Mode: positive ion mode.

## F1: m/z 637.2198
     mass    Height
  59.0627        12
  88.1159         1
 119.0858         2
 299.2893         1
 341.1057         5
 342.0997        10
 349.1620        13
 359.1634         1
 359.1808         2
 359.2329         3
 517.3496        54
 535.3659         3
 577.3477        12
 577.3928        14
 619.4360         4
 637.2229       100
No annotation. Retention 91 s.

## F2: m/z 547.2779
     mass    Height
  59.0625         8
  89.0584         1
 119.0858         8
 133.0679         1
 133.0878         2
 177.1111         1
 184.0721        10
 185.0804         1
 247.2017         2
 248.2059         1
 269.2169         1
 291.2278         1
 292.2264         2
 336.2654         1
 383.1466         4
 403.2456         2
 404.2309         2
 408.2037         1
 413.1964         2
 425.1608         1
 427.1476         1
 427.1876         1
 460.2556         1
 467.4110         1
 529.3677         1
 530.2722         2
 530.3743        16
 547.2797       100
Unknown. Retention 90 s.

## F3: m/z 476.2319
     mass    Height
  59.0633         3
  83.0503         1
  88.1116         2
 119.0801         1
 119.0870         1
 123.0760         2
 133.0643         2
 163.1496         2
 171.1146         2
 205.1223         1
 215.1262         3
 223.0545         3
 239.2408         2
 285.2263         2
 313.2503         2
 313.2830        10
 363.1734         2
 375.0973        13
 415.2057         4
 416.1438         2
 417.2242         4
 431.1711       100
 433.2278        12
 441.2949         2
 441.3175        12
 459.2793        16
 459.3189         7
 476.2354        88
No annotation. Retention 90 s.

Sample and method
Organism or sample type: Mus musculus
Material: sciatic nerve
Treatment: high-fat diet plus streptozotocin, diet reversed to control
Time: 24 weeks of age
Strain: C57BL/6
Project: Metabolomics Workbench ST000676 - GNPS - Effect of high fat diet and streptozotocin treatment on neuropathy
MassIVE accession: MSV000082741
